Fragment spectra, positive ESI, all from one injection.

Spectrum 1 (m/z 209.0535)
abundant [50-100%]: m/z 209.0535 [C9H12ClF2O+ (precursor)]
less abundant [15-50%]: m/z 127.0120 [C4H6ClF2+ (C5H6O lost)] 181.0588 [C8H12ClF2+ (CO lost)]
low abundance [0-15%]: m/z 95.0491 [C6H7O+ (C3H5ClF2 lost)] 125.0151 126.0183 140.9913 [C4H4ClF2O+ (C5H8 lost)] 143.0068 [C4H6ClF2O+ (C5H6 lost)] 153.0277 [C6H8ClF2+ (C3H4O lost)] 165.0276 [C7H8ClF2+ (C2H4O lost)] 167.0069 [C6H6ClF2O+ (C3H6 lost)] 191.0432 [C9H10ClF2+ (H2O lost)]
-> Level 4: C9H12ClF2O+. It comes off at 6.2 min.

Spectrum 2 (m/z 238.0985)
abundant [50-100%]: m/z 220.0887 [C13H15ClN+ (H2O lost)] 238.0993 [C13H17ClNO+ (precursor)]
less abundant [15-50%]: m/z 125.0153 [C7H6Cl+ chlorobenzyl] 179.0623 [C11H12Cl+ (C2H5NO lost)] 207.0571 [C12H12ClO+ (CH5N lost)]
low abundance [0-15%]: m/z 152.0262 [C8H7ClN+ (C5H10O lost)] 163.0310 [C10H8Cl+ (C3H9NO lost)] 189.0467 [C12H10Cl+ (CH7NO lost)]
-> Putatively Ketamine (C13H16ClNO, [M+H]+): CNC1(c2ccccc2Cl)CCCCC1=O. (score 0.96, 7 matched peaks). It comes off at 6.2 min.

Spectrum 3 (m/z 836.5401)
abundant [50-100%]: m/z 651.5336 749.4966
less abundant [15-50%]: m/z 95.0852 [C7H11+] 207.9975 341.3039 [C21H41O3+]
low abundance [0-15%]: m/z 91.0542 [C7H7+] 93.0699 [C7H9+] 105.0700 [C8H9+] 106.8474 109.1009 [C8H13+] 119.0852 [C9H11+] 121.1022 123.1167 [C9H15+] 131.0856 [C10H11+] 133.1011 [C10H13+] 143.0844 [C11H11+] 144.0661 [C6H10NO3+] 145.1007 [C11H13+] 147.1172 [C11H15+] 161.1309 201.1642 [C15H21+] 267.2678 [C18H35O+] 293.2249 [C22H29+] 465.2301 543.4761 [C36H63O3+] 599.5917 620.6430 737.0216
-> [M+H]+ of PS 40:6, C46H78NO10P (rule-based lipid annotation). It comes off at 6.3 min.

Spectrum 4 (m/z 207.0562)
abundant [50-100%]: m/z 207.0566 [C12H12ClO+ (precursor)]
less abundant [15-50%]: m/z 125.0150 [C7H6Cl+ (C5H6O lost)] 179.0618 [C11H12Cl+ (CO lost)]
low abundance [0-15%]: m/z 138.9942 [C7H4ClO+ (C5H8 lost)] 141.0098 [C7H6ClO+ (C5H6 lost)] 151.0306 [C9H8Cl+ (C3H4O lost)] 163.0306 [C10H8Cl+ (C2H4O lost)] 165.0098 [C9H6ClO+ (C3H6 lost)] 189.0462 [C12H10Cl+ (H2O lost)]
-> Ion formula C12H12ClO+; adduct and structure open. It comes off at 6.7 min.
Ranked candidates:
- 2-(2-chlorophenyl)-2-hydroxycyclohexan-1-one, O=C1CCCCC1(O)c1ccccc1Cl as [M+H-H2O]+: 0.22
- 2-(4-chlorophenyl)cyclohex-2-en-1-one, O=C1CCCC=C1c1ccc(Cl)cc1 as [M+H]+: 0.04
- 2-[(2-chlorophenyl)methylidene]cyclopentan-1-one, O=C1CCCC1=Cc1ccccc1Cl as [M+H]+: 0.04
- not listed: 0.70

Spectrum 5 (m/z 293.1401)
abundant [50-100%]: m/z 275.1304 [C16H20ClN2+ (H2O lost)] 293.1410 [C16H22ClN2O+ (precursor)]
low abundance [0-15%]: m/z 154.1224 [C9H16NO+ (C7H6ClN lost)] 178.0413 [C10H9ClN+ (C6H13NO lost)] 192.0570 [C11H11ClN+ (C5H11NO lost)] 194.0727 [C11H13ClN+ (C5H9NO lost)] 206.0727 [C12H13ClN+ (C4H9NO lost)] 210.0675 [C11H13ClNO+ (C5H9N lost)] 233.0836 [C13H14ClN2+ (C3H8O lost)] 275.1992 276.1145 [C16H19ClNO+ (NH3 lost)] 276.2034
-> C16H22ClN2O+; most likely C16H21ClN2O as [M+H]+. No structure assigned. It comes off at 6.7 min.

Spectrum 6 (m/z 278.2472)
abundant [50-100%]: m/z 243.2105 [C18H27+ (H2O + NH3 lost)] 261.2209 [C18H29O+ (NH3 lost)] 278.2471 [C18H32NO+ (precursor)]
less abundant [15-50%]: m/z 95.0854 [C7H11+ (C11H21NO lost)] 107.0854 [C8H11+ (C10H21NO lost)] 109.1010 [C8H13+ (C10H19NO lost)] 116.0162 121.1010 [C9H13+ (C9H19NO lost)] 123.1166 [C9H15+ (C9H17NO lost)] 135.1167 [C10H15+ (C8H17NO lost)] 137.1323 [C10H17+ (C8H15NO lost)] 148.0423 149.1323 [C11H17+ (C7H15NO lost)] 162.0910 163.1477 [C12H19+ (C6H13NO lost)] 177.1634 [C13H21+ (C5H11NO lost)] 247.0898
low abundance [0-15%]: m/z 93.0697 [C7H9+ (C11H23NO lost)] 131.0851 [C10H11+ (C8H21NO lost)] 133.1010 [C10H13+ (C8H19NO lost)] 145.1009 [C11H13+ (C7H19NO lost)] 147.1164 [C11H15+ (C7H17NO lost)] 151.1478 [C11H19+ (C7H13NO lost)] 159.1167 161.1322 [C12H17+ (C6H15NO lost)] 173.1321 219.2106 [C16H27+ (C2H5NO lost)] 233.2258 [C17H29+ (CH3NO lost)]
-> Ion formula C18H32NO+; adduct and structure open. It comes off at 6.9 min.

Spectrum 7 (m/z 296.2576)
abundant [50-100%]: m/z 279.2314 [C18H31O2+ (NH3 lost)]
less abundant [15-50%]: m/z 95.0854 [C7H11+] 109.1010 [C8H13+ (C10H21NO2 lost)] 121.1010 [C9H13+ (C9H21NO2 lost)] 127.1114 [C8H15O+ (C10H19NO lost)] 135.1166 [C10H15+ (C8H19NO2 lost)] 149.1322 [C11H17+ (C7H17NO2 lost)] 233.2258 [C17H29+ (CH5NO2 lost)] 243.2104 [C18H27+ (2 H2O + NH3 lost)] 261.2208 [C18H29O+ (H2O + NH3 lost)] 296.2577 [C18H34NO2+ (precursor)]
low abundance [0-15%]: m/z 93.0698 [C7H9+] 107.0854 [C8H11+ (C10H23NO2 lost)] 113.0959 [C7H13O+ (C11H21NO lost)] 119.0853 [C9H11+ (C9H23NO2 lost)] 123.1166 [C9H15+ (C9H19NO2 lost)] 133.1009 [C10H13+ (C8H21NO2 lost)] 137.1322 [C10H17+ (C8H17NO2 lost)] 147.1165 [C11H15+ (C7H19NO2 lost)] 151.1478 [C11H19+ (C7H15NO2 lost)] 153.1271 [C10H17O+ (C8H17NO lost)] 161.1321 [C12H17+ (C6H17NO2 lost)] 163.1478 [C12H19+ (C6H15NO2 lost)] 167.1427 [C11H19O+ (C7H15NO lost)] 169.1219 [C10H17O2+ (C8H17N lost)] 173.1321 181.1584 [C12H21O+ (C6H13NO lost)] 251.2368 [C17H31O+ (CH3NO lost)]
-> Ion formula C18H34NO2+; adduct and structure open. It comes off at 7.0 min.

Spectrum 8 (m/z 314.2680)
abundant [50-100%]: m/z 279.2311 [C18H31O2+ (H2O + NH3 lost)]
less abundant [15-50%]: m/z 95.0852 [C7H11+] 109.1008 [C8H13+] 123.1166 [C9H15+ (C9H21NO3 lost)] 133.1009 [C10H13+ (C8H23NO3 lost)] 135.1164 [C10H15+ (C8H21NO3 lost)] 147.1165 [C11H15+ (C7H21NO3 lost)] 149.1322 [C11H17+ (C7H19NO3 lost)] 163.1476 [C12H19+ (C6H17NO3 lost)] 184.1687 [C11H22NO+ (C7H14O2 lost)] 243.2104 [C18H27+ (H9NO3 lost)] 261.2203 [C18H29O+ (2 H2O + NH3 lost)] 278.2464 [C18H32NO+ (2 H2O lost)]
low abundance [0-15%]: m/z 107.0853 [C8H11+] 113.0963 [C7H13O+] 121.1008 [C9H13+ (C9H23NO3 lost)] 131.0853 [C10H11+ (C8H25NO3 lost)] 137.1318 [C10H17+ (C8H19NO3 lost)] 151.1470 [C11H19+ (C7H17NO3 lost)] 161.1320 [C12H17+ (C6H19NO3 lost)] 165.1270 [C11H17O+ (C7H19NO2 lost)] 167.1424 [C11H19O+ (C7H17NO2 lost)] 169.1224 [C10H17O2+ (C8H19NO lost)] 173.1320 181.1582 [C12H21O+ (C6H15NO2 lost)] 186.1485 [C10H20NO2+ (C8H16O lost)] 233.2259 [C17H29+ (CH7NO3 lost)] 296.2567 [C18H34NO2+ (H2O lost)]
-> Ion formula C18H36NO3+; adduct and structure open. It comes off at 7.3 min.

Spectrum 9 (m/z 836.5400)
abundant [50-100%]: m/z 651.5326 749.4972
less abundant [15-50%]: m/z 95.0854 [C7H11+] 207.9977 341.3055 [C21H41O3+]
low abundance [0-15%]: m/z 91.0541 [C7H7+] 93.0699 [C7H9+] 95.9763 97.1006 [C7H13+] 105.0697 [C8H9+] 107.0852 [C8H11+] 109.1009 [C8H13+] 117.0704 [C9H9+] 131.0855 [C10H11+] 133.1012 [C10H13+] 145.1004 [C11H13+] 147.1174 [C11H15+] 159.1180 162.0757 [C6H12NO4+] 193.2294 202.8621 213.2710 311.2374 [C22H31O+] 398.2749 609.3109 701.3441 738.5681 [C46H76NO6+ (H3PO4 lost)] 748.4796
-> Fragments are those of a phosphatidylserine. Mass fits PS 40:6, C46H78NO10P, as [M+H]+. It comes off at 7.4 min.

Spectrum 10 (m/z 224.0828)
abundant [50-100%]: m/z 207.0565 [C12H12ClO+ (NH3 lost)]
less abundant [15-50%]: m/z 125.0149 [C7H6Cl+ (C5H9NO lost)] 179.0617 [C11H12Cl+ (CH3NO lost)] 224.0824 [C12H15ClNO+ (precursor)]
low abundance [0-15%]: m/z 189.0460 [C12H10Cl+ (H2O + NH3 lost)] 206.0727 [C12H13ClN+ (H2O lost)]
-> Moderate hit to Norketamine, NC1(c2ccccc2Cl)CCCCC1=O; C12H14ClNO as [M+H]+. The formula is firmer than the structure. It comes off at 7.6 min.

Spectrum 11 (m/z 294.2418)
abundant [50-100%]: m/z 277.2156 [C18H29O2+ (NH3 lost)]
less abundant [15-50%]: m/z 294.2419 [C18H32NO2+ (precursor)]
low abundance [0-15%]: m/z 151.1114 [C10H15O+ (C8H17NO lost)] 161.1321 [C12H17+ (C6H15NO2 lost)] 179.1426 [C12H19O+ (C6H13NO lost)] 249.2207 [C17H29O+ (CH3NO lost)] 259.2050 [C18H27O+ (H2O + NH3 lost)]
-> Ion formula C18H32NO2+; adduct and structure open. It comes off at 7.8 min.

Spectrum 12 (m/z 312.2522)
abundant [50-100%]: m/z 277.2156 [C18H29O2+ (H2O + NH3 lost)]
less abundant [15-50%]: m/z 294.2420 [C18H32NO2+ (H2O lost)] 295.2275 312.2534 [C18H34NO3+ (precursor)]
low abundance [0-15%]: m/z 107.0855 [C8H11+] 109.1006 [C8H13+] 121.1008 [C9H13+ (C9H21NO3 lost)] 123.1162 [C9H15+ (C9H19NO3 lost)] 128.9528 135.1159 [C10H15+ (C8H19NO3 lost)] 142.9383 149.1324 [C11H17+ (C7H17NO3 lost)] 165.1268 [C11H17O+ (C7H17NO2 lost)] 170.1168 [C9H16NO2+ (C9H18O lost)] 180.0259 195.1375 [C12H19O2+ (C6H15NO lost)] 212.1635 [C12H22NO2+ (C6H12O lost)] 231.2101 [C17H27+ (CH7NO3 lost)] 241.1946 [C18H25+ (H9NO3 lost)] 249.2218 [C17H29O+ (CH5NO2 lost)] 253.8891 259.2056 [C18H27O+ (2 H2O + NH3 lost)] 276.2297
-> Ion formula C18H34NO3+; adduct and structure open. It comes off at 8.0 min.

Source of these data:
Organism or sample type: Mus musculus
Acquired on: LTQ Orbitrap Velos
Preparation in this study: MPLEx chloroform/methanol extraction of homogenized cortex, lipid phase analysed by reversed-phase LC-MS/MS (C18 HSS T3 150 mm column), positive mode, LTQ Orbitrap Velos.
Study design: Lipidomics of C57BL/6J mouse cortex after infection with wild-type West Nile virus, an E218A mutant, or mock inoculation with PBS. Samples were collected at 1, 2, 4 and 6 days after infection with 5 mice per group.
Extract: MPLEx chloroform/methanol, lipid phase
Time: 1 days
Method: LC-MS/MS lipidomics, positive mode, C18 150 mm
Material: brain cortex
Treatment: West Nile virus E218A mutant
Strain: C57BL/6J
Project: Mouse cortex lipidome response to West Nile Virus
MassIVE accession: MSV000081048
